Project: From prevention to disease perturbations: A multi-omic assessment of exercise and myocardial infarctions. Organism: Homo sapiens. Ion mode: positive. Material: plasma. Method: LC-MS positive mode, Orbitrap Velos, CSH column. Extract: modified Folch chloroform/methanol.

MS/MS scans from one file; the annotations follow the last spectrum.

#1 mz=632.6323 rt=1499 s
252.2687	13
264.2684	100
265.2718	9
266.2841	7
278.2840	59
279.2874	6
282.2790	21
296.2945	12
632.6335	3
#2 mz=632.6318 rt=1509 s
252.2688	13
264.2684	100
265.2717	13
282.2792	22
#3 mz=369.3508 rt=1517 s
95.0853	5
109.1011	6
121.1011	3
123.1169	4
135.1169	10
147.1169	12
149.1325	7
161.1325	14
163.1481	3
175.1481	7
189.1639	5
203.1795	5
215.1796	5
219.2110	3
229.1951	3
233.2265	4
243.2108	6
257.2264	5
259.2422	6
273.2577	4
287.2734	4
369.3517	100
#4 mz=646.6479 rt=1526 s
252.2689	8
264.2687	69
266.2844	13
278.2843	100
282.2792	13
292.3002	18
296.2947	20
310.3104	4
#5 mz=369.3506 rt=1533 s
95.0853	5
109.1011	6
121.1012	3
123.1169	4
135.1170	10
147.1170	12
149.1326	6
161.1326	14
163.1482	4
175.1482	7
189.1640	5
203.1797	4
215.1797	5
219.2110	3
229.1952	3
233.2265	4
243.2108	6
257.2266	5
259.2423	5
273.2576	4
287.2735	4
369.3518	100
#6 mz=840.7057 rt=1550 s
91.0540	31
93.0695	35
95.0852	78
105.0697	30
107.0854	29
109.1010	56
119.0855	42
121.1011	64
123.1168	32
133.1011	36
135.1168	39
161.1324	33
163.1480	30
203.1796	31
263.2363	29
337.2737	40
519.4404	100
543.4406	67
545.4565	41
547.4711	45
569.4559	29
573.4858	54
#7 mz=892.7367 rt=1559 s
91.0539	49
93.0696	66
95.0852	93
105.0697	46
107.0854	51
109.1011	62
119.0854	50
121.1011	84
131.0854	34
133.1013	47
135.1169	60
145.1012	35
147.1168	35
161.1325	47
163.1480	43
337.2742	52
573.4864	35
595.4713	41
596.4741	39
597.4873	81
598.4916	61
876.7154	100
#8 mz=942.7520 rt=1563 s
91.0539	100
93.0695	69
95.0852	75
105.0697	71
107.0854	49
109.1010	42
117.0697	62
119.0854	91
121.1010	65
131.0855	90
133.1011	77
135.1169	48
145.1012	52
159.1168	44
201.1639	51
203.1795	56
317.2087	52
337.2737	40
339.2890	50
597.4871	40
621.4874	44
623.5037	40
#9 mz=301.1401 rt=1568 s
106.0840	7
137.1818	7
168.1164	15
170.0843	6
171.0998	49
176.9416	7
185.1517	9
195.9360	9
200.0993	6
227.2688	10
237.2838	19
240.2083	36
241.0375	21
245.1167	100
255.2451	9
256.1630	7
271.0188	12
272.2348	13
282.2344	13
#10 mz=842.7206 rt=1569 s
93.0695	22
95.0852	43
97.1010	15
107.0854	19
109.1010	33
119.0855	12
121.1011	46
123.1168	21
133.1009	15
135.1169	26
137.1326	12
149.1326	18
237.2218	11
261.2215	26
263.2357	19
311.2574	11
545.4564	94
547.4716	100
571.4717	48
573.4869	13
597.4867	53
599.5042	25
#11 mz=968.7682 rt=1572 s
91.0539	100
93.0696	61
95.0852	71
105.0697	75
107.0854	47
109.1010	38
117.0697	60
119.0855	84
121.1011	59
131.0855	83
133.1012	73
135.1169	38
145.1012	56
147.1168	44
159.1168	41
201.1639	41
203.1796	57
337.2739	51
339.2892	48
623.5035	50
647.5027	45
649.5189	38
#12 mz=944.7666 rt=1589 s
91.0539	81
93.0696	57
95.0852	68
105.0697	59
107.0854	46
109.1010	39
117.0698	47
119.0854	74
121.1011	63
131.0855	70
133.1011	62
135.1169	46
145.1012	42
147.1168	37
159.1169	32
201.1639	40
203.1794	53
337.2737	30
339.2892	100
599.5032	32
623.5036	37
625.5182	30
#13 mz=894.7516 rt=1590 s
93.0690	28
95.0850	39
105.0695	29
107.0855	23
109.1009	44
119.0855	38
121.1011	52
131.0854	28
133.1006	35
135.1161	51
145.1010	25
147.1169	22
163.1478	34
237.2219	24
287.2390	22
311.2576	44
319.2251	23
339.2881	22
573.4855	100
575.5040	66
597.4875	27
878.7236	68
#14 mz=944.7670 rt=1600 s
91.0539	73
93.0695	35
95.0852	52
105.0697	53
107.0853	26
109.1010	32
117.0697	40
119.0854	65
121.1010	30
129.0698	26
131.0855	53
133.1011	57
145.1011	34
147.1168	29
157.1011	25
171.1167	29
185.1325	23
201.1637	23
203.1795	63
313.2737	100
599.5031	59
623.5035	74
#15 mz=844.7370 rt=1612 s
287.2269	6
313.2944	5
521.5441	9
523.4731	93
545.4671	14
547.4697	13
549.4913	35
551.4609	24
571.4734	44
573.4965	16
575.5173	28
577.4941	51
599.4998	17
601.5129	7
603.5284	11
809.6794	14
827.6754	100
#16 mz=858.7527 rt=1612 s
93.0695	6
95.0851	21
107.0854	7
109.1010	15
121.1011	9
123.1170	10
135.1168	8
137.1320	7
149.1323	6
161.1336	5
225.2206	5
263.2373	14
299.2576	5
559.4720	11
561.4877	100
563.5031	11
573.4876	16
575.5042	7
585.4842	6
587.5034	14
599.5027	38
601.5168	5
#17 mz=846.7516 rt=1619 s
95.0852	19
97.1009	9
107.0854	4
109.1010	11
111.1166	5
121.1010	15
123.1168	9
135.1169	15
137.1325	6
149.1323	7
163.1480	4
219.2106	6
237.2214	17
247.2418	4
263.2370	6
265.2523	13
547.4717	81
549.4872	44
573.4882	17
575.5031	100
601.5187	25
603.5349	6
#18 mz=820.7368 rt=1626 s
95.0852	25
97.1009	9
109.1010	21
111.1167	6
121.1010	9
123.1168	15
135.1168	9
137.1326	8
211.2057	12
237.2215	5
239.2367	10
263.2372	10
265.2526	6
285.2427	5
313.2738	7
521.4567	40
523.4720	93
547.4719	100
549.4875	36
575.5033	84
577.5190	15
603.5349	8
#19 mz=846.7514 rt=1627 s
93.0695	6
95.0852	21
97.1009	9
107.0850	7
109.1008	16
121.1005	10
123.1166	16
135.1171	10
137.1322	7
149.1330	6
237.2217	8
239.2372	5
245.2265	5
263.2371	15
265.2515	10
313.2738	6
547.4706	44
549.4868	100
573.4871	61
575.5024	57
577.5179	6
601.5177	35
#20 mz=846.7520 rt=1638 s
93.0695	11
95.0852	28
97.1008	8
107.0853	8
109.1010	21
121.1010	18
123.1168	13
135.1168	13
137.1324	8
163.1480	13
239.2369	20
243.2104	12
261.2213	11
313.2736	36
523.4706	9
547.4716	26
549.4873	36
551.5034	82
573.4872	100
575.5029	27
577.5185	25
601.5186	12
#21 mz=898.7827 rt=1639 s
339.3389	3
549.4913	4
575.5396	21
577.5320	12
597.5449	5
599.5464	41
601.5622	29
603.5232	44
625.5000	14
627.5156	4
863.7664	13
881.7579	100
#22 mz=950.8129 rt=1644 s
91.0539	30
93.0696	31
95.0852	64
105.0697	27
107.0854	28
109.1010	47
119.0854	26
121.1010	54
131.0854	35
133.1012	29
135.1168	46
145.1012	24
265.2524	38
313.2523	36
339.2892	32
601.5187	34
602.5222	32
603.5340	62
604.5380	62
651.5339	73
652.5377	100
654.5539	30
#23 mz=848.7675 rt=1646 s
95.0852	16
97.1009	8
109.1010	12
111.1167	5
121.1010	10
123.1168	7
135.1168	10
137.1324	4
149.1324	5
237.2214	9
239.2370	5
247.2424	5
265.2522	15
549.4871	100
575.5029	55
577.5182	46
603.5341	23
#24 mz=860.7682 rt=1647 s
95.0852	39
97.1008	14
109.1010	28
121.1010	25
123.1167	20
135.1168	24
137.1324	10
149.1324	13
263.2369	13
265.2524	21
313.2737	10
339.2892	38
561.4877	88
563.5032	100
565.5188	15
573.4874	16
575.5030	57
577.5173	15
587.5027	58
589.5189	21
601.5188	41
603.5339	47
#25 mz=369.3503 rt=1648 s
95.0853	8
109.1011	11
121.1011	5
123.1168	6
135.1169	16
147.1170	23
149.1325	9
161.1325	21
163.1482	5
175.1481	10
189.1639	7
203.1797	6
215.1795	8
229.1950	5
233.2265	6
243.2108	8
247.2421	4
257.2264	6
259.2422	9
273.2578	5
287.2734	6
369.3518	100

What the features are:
1 (632.6323): Lipid: Cer 42:1;O2 (C42H83NO3, [M+H-H2O]+).
Peaks: 632.6335: C42H82NO2+ (precursor); 296.2945: C19H38NO+; 282.2790: C18H36NO+; 278.2840: C19H36N+; 266.2841: C18H36N+; 264.2684: C18H34N+; 252.2687: C17H34N+
2 (632.6318): The ion is C42H82NO2+. Likely class: Sphingolipids.
Peaks: 282.2792: C18H36NO+; 264.2684: C18H34N+; 252.2688: C17H34N+
3 (369.3508): The ion is C27H45+. Likely class: Steroids and steroid derivatives.
Peaks: 369.3517: C27H45+ (precursor); 287.2734: C21H35+; 273.2577: C20H33+; 259.2422: C19H31+; 257.2264: C19H29+; 243.2108: C18H27+; 233.2265: C17H29+; 229.1951: C17H25+; 219.2110: C16H27+; 215.1796: C16H23+; 203.1795: C15H23+; 189.1639: C14H21+; 175.1481: C13H19+; 163.1481: C12H19+; 161.1325: C12H17+; 149.1325: C11H17+; 147.1169: C11H15+; 135.1169: C10H15+; 123.1169: C9H15+; 121.1011: C9H13+; 109.1011: C8H13+; 95.0853: C7H11+
4 (646.6479): Lipid: Cer 43:1;O2 (C43H85NO3, [M+H-H2O]+). Sum composition; the individual chains are not resolved.
Peaks: 296.2947: C19H38NO+; 292.3002: C20H38N+; 282.2792: C18H36NO+; 278.2843: C19H36N+; 266.2844: C18H36N+; 264.2687: C18H34N+; 252.2689: C17H34N+
5 (369.3506): The ion is C27H45+. Likely class: Steroids and steroid derivatives.
Peaks: 369.3518: C27H45+ (precursor); 287.2735: C21H35+; 273.2576: C20H33+; 259.2423: C19H31+; 257.2266: C19H29+; 243.2108: C18H27+; 233.2265: C17H29+; 229.1952: C17H25+; 219.2110: C16H27+; 215.1797: C16H23+; 203.1797: C15H23+; 189.1640: C14H21+; 175.1482: C13H19+; 163.1482: C12H19+; 161.1326: C12H17+; 149.1326: C11H17+; 147.1170: C11H15+; 135.1170: C10H15+; 123.1169: C9H15+; 121.1012: C9H13+; 109.1011: C8H13+; 95.0853: C7H11+
6 (840.7057): Lipid: TG 50:6 (C53H90O6, [M+NH4]+). Only the total of carbons and double bonds is known.
Peaks: 573.4858: C37H65O4+; 569.4559: C37H61O4+; 547.4711: C35H63O4+; 545.4565: C35H61O4+; 543.4406: C35H59O4+; 519.4404: C33H59O4+; 337.2737: C21H37O3+; 263.2363: C18H31O+; 203.1796: C15H23+; 163.1480: C12H19+; 161.1324: C12H17+; 135.1168: C10H15+; 133.1011: C10H13+; 123.1168: C9H15+; 121.1011: C9H13+; 119.0855: C9H11+; 109.1010: C8H13+; 107.0854: C8H11+; 105.0697: C8H9+; 95.0852: C7H11+; 93.0695: C7H9+; 91.0540: C7H7+
7 (892.7367): The ion is C57H98NO6+. Likely class: Glycerolipids.
Peaks: 876.7154: C57H96O6+•; 597.4873: C39H65O4+; 595.4713: C39H63O4+; 573.4864: C37H65O4+; 337.2742: C21H37O3+; 163.1480: C12H19+; 161.1325: C12H17+; 147.1168: C11H15+; 145.1012: C11H13+; 135.1169: C10H15+; 133.1013: C10H13+; 131.0854: C10H11+; 121.1011: C9H13+; 119.0854: C9H11+; 109.1011: C8H13+; 107.0854: C8H11+; 105.0697: C8H9+; 95.0852: C7H11+; 93.0696: C7H9+; 91.0539: C7H7+
8 (942.7520): Lipid: TG 58:11 (C61H96O6, [M+NH4]+). Sum composition; the individual chains are not resolved.
Peaks: 623.5037: C41H67O4+; 621.4874: C41H65O4+; 597.4871: C39H65O4+; 339.2890: C21H39O3+; 337.2737: C21H37O3+; 203.1795: C15H23+; 201.1639: C15H21+; 159.1168: C12H15+; 145.1012: C11H13+; 135.1169: C10H15+; 133.1011: C10H13+; 131.0855: C10H11+; 121.1010: C9H13+; 119.0854: C9H11+; 117.0697: C9H9+; 109.1010: C8H13+; 107.0854: C8H11+; 105.0697: C8H9+; 95.0852: C7H11+; 93.0695: C7H9+; 91.0539: C7H7+
9 (301.1401): The ion is C16H22NaO4+.
Peaks: 245.1167: C15H17O3+; 171.0998: C7H16NaO3+
Possible structures for C16H22O4 [M+Na]+ (probability): Dibutyl phthalate, CCCCOC(=O)c1ccccc1C(=O)OCCCC (0.23); MEHP, CCCCC(CC)COC(=O)c1ccccc1C(=O)O (0.07); other (0.70)
10 (842.7206): triacylglycerol; TG 50:5; C53H92O6; [M+NH4]+.
Peaks: 599.5042: C39H67O4+; 597.4867: C39H65O4+; 573.4869: C37H65O4+; 571.4717: C37H63O4+; 547.4716: C35H63O4+; 545.4564: C35H61O4+; 311.2574: C19H35O3+; 263.2357: C18H31O+; 261.2215: C18H29O+; 237.2218: C16H29O+; 149.1326: C11H17+; 137.1326: C10H17+; 135.1169: C10H15+; 133.1009: C10H13+; 123.1168: C9H15+; 121.1011: C9H13+; 119.0855: C9H11+; 109.1010: C8H13+; 107.0854: C8H11+; 97.1010: C7H13+; 95.0852: C7H11+; 93.0695: C7H9+
11 (968.7682): triacylglycerol; TG 60:12; C63H98O6; [M+NH4]+.
Peaks: 649.5189: C43H69O4+; 647.5027: C43H67O4+; 623.5035: C41H67O4+; 339.2892: C21H39O3+; 337.2739: C21H37O3+; 203.1796: C15H23+; 201.1639: C15H21+; 159.1168: C12H15+; 147.1168: C11H15+; 145.1012: C11H13+; 135.1169: C10H15+; 133.1012: C10H13+; 131.0855: C10H11+; 121.1011: C9H13+; 119.0855: C9H11+; 117.0697: C9H9+; 109.1010: C8H13+; 107.0854: C8H11+; 105.0697: C8H9+; 95.0852: C7H11+; 93.0696: C7H9+; 91.0539: C7H7+
12 (944.7666): Level 3: TG 58:10 | C61H98O6 | [M+NH4]+.
Peaks: 625.5182: C41H69O4+; 623.5036: C41H67O4+; 599.5032: C39H67O4+; 339.2892: C21H39O3+; 337.2737: C21H37O3+; 203.1794: C15H23+; 201.1639: C15H21+; 159.1169: C12H15+; 147.1168: C11H15+; 145.1012: C11H13+; 135.1169: C10H15+; 133.1011: C10H13+; 131.0855: C10H11+; 121.1011: C9H13+; 119.0854: C9H11+; 117.0698: C9H9+; 109.1010: C8H13+; 107.0854: C8H11+; 105.0697: C8H9+; 95.0852: C7H11+; 93.0696: C7H9+; 91.0539: C7H7+
13 (894.7516): The ion is C57H100NO6+. Likely class: Glycerolipids.
Peaks: 878.7236: C56H96NO6+; 597.4875: C39H65O4+; 575.5040: C37H67O4+; 573.4855: C37H65O4+; 339.2881: C21H39O3+; 319.2251: C20H31O3+; 311.2576: C19H35O3+; 237.2219: C16H29O+; 163.1478: C12H19+; 147.1169: C11H15+; 145.1010: C11H13+; 135.1161: C10H15+; 133.1006: C10H13+; 131.0854: C10H11+; 121.1011: C9H13+; 119.0855: C9H11+; 109.1009: C8H13+; 107.0855: C8H11+; 105.0695: C8H9+; 95.0850: C7H11+; 93.0690: C7H9+
14 (944.7670): Lipid: TG 58:10 (C61H98O6, [M+NH4]+).
Peaks: 623.5035: C41H67O4+; 599.5031: C39H67O4+; 313.2737: C19H37O3+; 203.1795: C15H23+; 201.1637: C15H21+; 185.1325: C14H17+; 171.1167: C13H15+; 157.1011: C12H13+; 147.1168: C11H15+; 145.1011: C11H13+; 133.1011: C10H13+; 131.0855: C10H11+; 129.0698: C10H9+; 121.1010: C9H13+; 119.0854: C9H11+; 117.0697: C9H9+; 109.1010: C8H13+; 107.0853: C8H11+; 105.0697: C8H9+; 95.0852: C7H11+; 93.0695: C7H9+; 91.0539: C7H7+
15 (844.7370): Lipid: TG 50:4 (C53H94O6, [M+NH4]+).
Peaks: 571.4734: C37H63O4+; 547.4697: C35H63O4+; 523.4731: C33H63O4+
16 (858.7527): Lipid: TG 51:4 (C54H96O6, [M+NH4]+). Sum composition; the individual chains are not resolved.
Peaks: 601.5168: C39H69O4+; 599.5027: C39H67O4+; 587.5034: C38H67O4+; 575.5042: C37H67O4+; 573.4876: C37H65O4+; 563.5031: C36H67O4+; 561.4877: C36H65O4+; 559.4720: C36H63O4+; 299.2576: C18H35O3+; 263.2373: C18H31O+; 225.2206: C15H29O+; 149.1323: C11H17+; 137.1320: C10H17+; 135.1168: C10H15+; 123.1170: C9H15+; 121.1011: C9H13+; 109.1010: C8H13+; 107.0854: C8H11+; 95.0851: C7H11+; 93.0695: C7H9+
17 (846.7516): Level 3: TG 50:3 | C53H96O6 | [M+NH4]+.
Peaks: 603.5349: C39H71O4+; 601.5187: C39H69O4+; 575.5031: C37H67O4+; 573.4882: C37H65O4+; 549.4872: C35H65O4+; 547.4717: C35H63O4+; 265.2523: C18H33O+; 263.2370: C18H31O+; 247.2418: C18H31+; 237.2214: C16H29O+; 219.2106: C16H27+; 163.1480: C12H19+; 149.1323: C11H17+; 137.1325: C10H17+; 135.1169: C10H15+; 123.1168: C9H15+; 121.1010: C9H13+; 111.1166: C8H15+; 109.1010: C8H13+; 97.1009: C7H13+; 95.0852: C7H11+
18 (820.7368): triacylglycerol; TG 48:2; C51H94O6; [M+NH4]+.
Peaks: 603.5349: C39H71O4+; 577.5190: C37H69O4+; 575.5033: C37H67O4+; 549.4875: C35H65O4+; 547.4719: C35H63O4+; 523.4720: C33H63O4+; 521.4567: C33H61O4+; 313.2738: C19H37O3+; 285.2427: C17H33O3+; 265.2526: C18H33O+; 263.2372: C18H31O+; 239.2367: C16H31O+; 237.2215: C16H29O+; 211.2057: C14H27O+; 137.1326: C10H17+; 135.1168: C10H15+; 123.1168: C9H15+; 121.1010: C9H13+; 111.1167: C8H15+; 109.1010: C8H13+; 97.1009: C7H13+; 95.0852: C7H11+
19 (846.7514): Level 3: TG 50:3 | C53H96O6 | [M+NH4]+.
Peaks: 601.5177: C39H69O4+; 577.5179: C37H69O4+; 575.5024: C37H67O4+; 573.4871: C37H65O4+; 549.4868: C35H65O4+; 547.4706: C35H63O4+; 313.2738: C19H37O3+; 265.2515: C18H33O+; 263.2371: C18H31O+; 245.2265: C18H29+; 239.2372: C16H31O+; 237.2217: C16H29O+; 149.1330: C11H17+; 137.1322: C10H17+; 135.1171: C10H15+; 123.1166: C9H15+; 121.1005: C9H13+; 109.1008: C8H13+; 107.0850: C8H11+; 97.1009: C7H13+; 95.0852: C7H11+; 93.0695: C7H9+
20 (846.7520): Level 3: TG 50:3 | C53H96O6 | [M+NH4]+.
Peaks: 601.5186: C39H69O4+; 577.5185: C37H69O4+; 575.5029: C37H67O4+; 573.4872: C37H65O4+; 551.5034: C35H67O4+; 549.4873: C35H65O4+; 547.4716: C35H63O4+; 523.4706: C33H63O4+; 313.2736: C19H37O3+; 261.2213: C18H29O+; 243.2104: C18H27+; 239.2369: C16H31O+; 163.1480: C12H19+; 137.1324: C10H17+; 135.1168: C10H15+; 123.1168: C9H15+; 121.1010: C9H13+; 109.1010: C8H13+; 107.0853: C8H11+; 97.1008: C7H13+; 95.0852: C7H11+; 93.0695: C7H9+
21 (898.7827): The ion is C57H104NO6+. Likely class: Glycerolipids.
Peaks: 881.7579: C57H101O6+; 603.5232: C38H69NO4+•; 597.5449: C37H73O5+; 577.5320: C41H69O+; 575.5396: C38H71O3+
22 (950.8129): triacylglycerol; TG 58:7; C61H104O6; [M+NH4]+. Only the total of carbons and double bonds is known.
Peaks: 651.5339: C43H71O4+; 603.5340: C39H71O4+; 601.5187: C39H69O4+; 339.2892: C21H39O3+; 313.2523: C22H33O+; 265.2524: C18H33O+; 145.1012: C11H13+; 135.1168: C10H15+; 133.1012: C10H13+; 131.0854: C10H11+; 121.1010: C9H13+; 119.0854: C9H11+; 109.1010: C8H13+; 107.0854: C8H11+; 105.0697: C8H9+; 95.0852: C7H11+; 93.0696: C7H9+; 91.0539: C7H7+
23 (848.7675): Level 3: TG 50:2 | C53H98O6 | [M+NH4]+. Sum composition; the individual chains are not resolved.
Peaks: 603.5341: C39H71O4+; 577.5182: C37H69O4+; 575.5029: C37H67O4+; 549.4871: C35H65O4+; 265.2522: C18H33O+; 247.2424: C18H31+; 239.2370: C16H31O+; 237.2214: C16H29O+; 149.1324: C11H17+; 137.1324: C10H17+; 135.1168: C10H15+; 123.1168: C9H15+; 121.1010: C9H13+; 111.1167: C8H15+; 109.1010: C8H13+; 97.1009: C7H13+; 95.0852: C7H11+
24 (860.7682): Level 3: TG 51:3 | C54H98O6 | [M+NH4]+.
Peaks: 603.5339: C39H71O4+; 601.5188: C39H69O4+; 589.5189: C38H69O4+; 587.5027: C38H67O4+; 577.5173: C37H69O4+; 575.5030: C37H67O4+; 573.4874: C37H65O4+; 565.5188: C36H69O4+; 563.5032: C36H67O4+; 561.4877: C36H65O4+; 339.2892: C21H39O3+; 313.2737: C19H37O3+; 265.2524: C18H33O+; 263.2369: C18H31O+; 149.1324: C11H17+; 137.1324: C10H17+; 135.1168: C10H15+; 123.1167: C9H15+; 121.1010: C9H13+; 109.1010: C8H13+; 97.1008: C7H13+; 95.0852: C7H11+
25 (369.3503): The ion is C27H45+. Likely class: Steroids and steroid derivatives.
Peaks: 369.3518: C27H45+ (precursor); 287.2734: C21H35+; 273.2578: C20H33+; 259.2422: C19H31+; 257.2264: C19H29+; 247.2421: C18H31+; 243.2108: C18H27+; 233.2265: C17H29+; 229.1950: C17H25+; 215.1795: C16H23+; 203.1797: C15H23+; 189.1639: C14H21+; 175.1481: C13H19+; 163.1482: C12H19+; 161.1325: C12H17+; 149.1325: C11H17+; 147.1170: C11H15+; 135.1169: C10H15+; 123.1168: C9H15+; 121.1011: C9H13+; 109.1011: C8H13+; 95.0853: C7H11+
